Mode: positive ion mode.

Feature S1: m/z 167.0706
167.071 999 precursor
107.086 162
109.065 125 C7H9O+
123.044 93 C7H7O2+
149.096 88
149.060 83 C9H9O2+
79.055 64 C6H7+
121.101 64
93.070 62 C7H9+
84.960 52
125.096 41
121.065 39 C8H9O+
124.052 38 C7H8O2+•
131.086 36
Call: Ion formula C9H11O3+; adduct and structure open. Possibly formed in the source. Retention 2.5 min.

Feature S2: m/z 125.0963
125.096 999
107.086 302 C8H11+
83.049 229 C5H7O+
81.070 190 C6H9+
79.055 144 C6H7+
97.065 97 C6H9O+
97.101 93 C7H13+
91.054 31 C7H7+
105.070 26
83.086 24 C6H11+
111.044 21
109.065 19 C7H9O+
107.049 18
95.086 18 C7H11+
Call: Ion formula C8H13O+; adduct and structure open. Likely class: Organooxygen compounds. Possibly formed in the source. Retention 2.5 min.

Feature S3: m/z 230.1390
230.139 999 precursor
202.144 142 C10H20NO3+
98.097 122 C6H12N+
154.123 119 C9H16NO+
172.133 116 C9H18NO2+
184.133 95 C10H18NO2+
99.081 74 C6H11O+
86.060 69 C4H8NO+
87.044 69 C4H7O2+
166.123 68 C10H16NO+
212.129 59 C11H18NO3+
104.071 47 C4H10NO2+
212.164 42
81.070 38 C6H9+
Call: Ion formula C11H20NO4+; adduct and structure open. Retention 2.4 min.

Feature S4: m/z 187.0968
123.081 999
99.044 784 C5H7O2+
187.097 744 precursor
95.086 455 C7H11+
127.076 335 C7H11O2+
81.070 276 C6H9+
141.091 262 C8H13O2+
115.076 247 C6H11O2+
159.081 228
151.076 220 C9H11O2+
105.070 183 C8H9+
169.086 165 C9H13O3+
131.086 162
97.065 158 C6H9O+
Call: Ion formula C9H15O4+; adduct and structure open. Retention 2.4 min.

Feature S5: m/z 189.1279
189.128 999 precursor
171.117 527 C13H15+
156.094 226 C12H12+•
147.117 208 C11H15+
145.101 154 C11H13+
119.086 121 C9H11+
159.117 101 C12H15+
147.081 91 C10H11O+
143.086 67 C11H11+
161.096 66 C11H13O+
105.070 65 C8H9+
174.104 64 C12H14O+•
131.086 60 C10H11+
133.101 44 C10H13+
Call: Ion formula C13H17O+; adduct and structure open. Retention 2.3 min.

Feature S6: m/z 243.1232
123.081 999
95.086 350 C7H11+
151.076 290 C9H11O2+
81.070 191 C6H9+
105.070 183 C8H9+
243.123 156 precursor
141.091 128 C8H13O2+
187.097 118 C9H15O4+
79.055 114 C6H7+
169.086 76 C9H13O3+
133.065 33
199.064 25
101.023 22
217.075 19
Call: Ion formula C12H19O5+; adduct and structure open. Retention 2.4 min.

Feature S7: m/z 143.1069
107.086 999 C8H11+
85.065 884 C5H9O+
125.096 767
97.101 445 C7H13+
79.018 408
143.107 384 precursor
83.049 234 C5H7O+
83.086 213 C6H11+
88.023 181
128.062 151
98.105 131
120.024 118
81.070 116 C6H9+
79.055 107 C6H7+
Call: Ion formula C8H15O2+; adduct and structure open. Retention 2.5 min.

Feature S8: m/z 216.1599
102.055 999 C4H8NO2+
198.149 188 C11H20NO2+
216.160 141 precursor
180.139 91 C11H18NO+
84.045 26
153.128 21
162.128 21
135.117 20
170.154 18
152.144 17
125.096 17
85.065 16
81.070 16
163.112 15
Call: Ion formula C11H22NO3+; adduct and structure open. Retention 2.3 min.

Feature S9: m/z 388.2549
89.060 999 C4H9O2+
133.086 559 C6H13O3+
371.228 257 C16H35O9+
177.112 159 C8H17O4+
87.044 46 C4H7O2+
327.201 26
283.175 23
221.139 19
131.070 14
Call: [M+NH4]+ of C16H34O9: Octaethylene glycol, OCCOCCOCCOCCOCCOCCOCCOCCO. Likely class: Organooxygen compounds. Retention 2.4 min.
Structure candidates for C16H34O9 [M+NH4]+, most likely first: Octaethylene glycol, OCCOCCOCCOCCOCCOCCOCCOCCO 0.91; not listed 0.09

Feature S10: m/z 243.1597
123.081 999
95.086 350 C7H11+
151.076 302
81.070 201 C6H9+
105.070 178 C8H9+
95.049 137 C6H7O+
141.091 134 C8H13O2+
79.055 127 C6H7+
187.097 121 C9H15O4+
169.086 79 C9H13O3+
125.096 68
109.065 49 C7H9O+
149.096 45 C10H13O+
153.091 40 C9H13O2+
Call: Likely formula C13H22O4 ([M+H]+, ion C13H23O4+). Retention 2.4 min.

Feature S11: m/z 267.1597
209.118 999 C12H17O3+
267.158 945 precursor
249.148 522 C15H21O3+
191.107 419 C12H15O2+
149.096 297 C10H13O+
123.081 295
99.044 287 C5H7O2+
207.138 279 C13H19O2+
189.128 278 C13H17O+
125.060 253 C7H9O2+
231.138 230 C15H19O2+
167.107 220 C10H15O2+
111.081 202 C7H11O+
109.065 165 C7H9O+
Call: Ion formula C15H23O4+; adduct and structure open. Retention 2.3 min.

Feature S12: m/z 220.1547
104.071 999 C4H10NO2+
86.060 214 C4H8NO+
220.155 159 precursor
122.081 141 C4H12NO3+
202.144 107 C10H20NO3+
99.081 97 C6H11O+
174.091 28
202.124 26
202.087 17
192.102 14
164.107 12
174.128 11
134.097 10
Call: Ion formula C10H22NO4+; adduct and structure open. Retention 2.3 min.

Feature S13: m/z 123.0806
123.081 999
95.086 504 C7H11+
79.055 422 C6H7+
81.070 253 C6H9+
105.070 138 C8H9+
95.049 122 C6H7O+
93.070 76 C7H9+
81.034 16
100.025 13
103.055 13
91.054 10
77.039 9
108.057 8
105.045 6
Call: Ion formula C8H11O+; adduct and structure open. Retention 2.3 min.

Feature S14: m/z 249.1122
249.111 999 precursor
159.081 311 C11H11O+
187.076 247 C12H11O2+
131.086 174 C10H11+
204.078 142 C12H12O3+•
189.091 125 C12H13O2+
161.096 117 C11H13O+
129.070 103 C10H9+
231.102 100 C14H15O3+
171.081 89 C12H11O+
157.065 81 C11H9O+
163.112 69 C11H15O+
173.096 59 C12H13O+
143.086 56 C11H11+
Call: Ion formula C14H17O4+; adduct and structure open. Retention 2.5 min.

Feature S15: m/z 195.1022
195.102 999 precursor
107.049 933 C7H7O+
135.081 537
163.076 515 C10H11O2+
167.071 459 C9H11O3+
149.096 216 C10H13O+
177.091 163 C11H13O2+
107.086 118 C8H11+
131.086 116 C10H11+
105.070 110 C8H9+
180.078 83
79.055 81 C6H7+
95.049 75 C6H7O+
93.070 74 C7H9+
Call: Ion formula C11H15O3+; adduct and structure open. Retention 2.3 min.

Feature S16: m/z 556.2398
347.149 999 C19H23O6+
175.076 544 C11H11O2+
181.086 454 C10H13O3+
167.071 385 C9H11O3+
329.139 230 C19H21O5+
301.108 200 C17H17O5+
193.086 91 C11H13O3+
271.096 88 C16H15O4+
147.044 79 C9H7O2+
303.123 76 C17H19O5+
149.060 61 C9H9O2+
157.065 58 C11H9O+
297.111 55 C18H17O4+
163.076 53 C10H11O2+
Call: Likely formula C26H34O12 ([M+NH4]+, ion C26H38NO12+). Likely class: 2-arylbenzofuran flavonoids. Retention 2.5 min.

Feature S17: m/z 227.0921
167.071 999 C9H11O3+
177.055 275 C10H9O3+
149.060 145 C9H9O2+
121.065 100 C8H9O+
137.060 71 C8H9O2+
209.081 66 C11H13O4+
159.044 46 C10H7O2+
131.049 46 C9H7O+
93.070 35
103.054 35
107.049 34
140.047 30
209.166 30
199.087 28
Call: Ion formula C11H15O5+; adduct and structure open. Retention 2.5 min.

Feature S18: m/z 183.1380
97.065 999 C6H9O+
99.044 947 C5H7O2+
183.138 779 precursor
99.081 633 C6H11O+
81.070 455 C6H9+
123.081 402
165.091 393
93.070 386 C7H9+
137.096 385 C9H13O+
95.086 377 C7H11+
123.044 266
111.081 253 C7H11O+
165.128 249 C11H17O+
95.049 232 C6H7O+
Call: Ion formula C11H19O2+; adduct and structure open. Retention 2.3 min.

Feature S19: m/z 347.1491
175.076 999 C11H11O2+
181.086 896 C10H13O3+
167.071 887 C9H11O3+
147.044 479 C9H7O2+
301.107 340 C17H17O5+
149.060 304 C9H9O2+
121.065 246 C8H9O+
107.049 227 C7H7O+
129.070 217 C10H9+
137.060 213 C8H9O2+
157.065 209 C11H9O+
153.055 204 C8H9O3+
147.081 163 C10H11O+
211.076 163 C14H11O2+
Call: Ion formula C19H23O6+; adduct and structure open. Retention 2.5 min.

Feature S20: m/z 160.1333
143.107 999 C8H15O2+
99.081 784 C6H11O+
142.123 448 C8H16NO+
160.134 227 precursor
132.089 122
113.964 109
132.081 80
142.159 51
100.112 49 C6H14N+
118.073 47
88.112 44 C5H14N+
155.038 43
131.974 41
145.089 31
Call: Ion formula C8H18NO2+; adduct and structure open. Retention 2.4 min.

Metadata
Species named by the depositors: Homo sapiens
MS platform: Q Exactive
This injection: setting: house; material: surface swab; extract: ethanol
Project: Homechem LCMS data
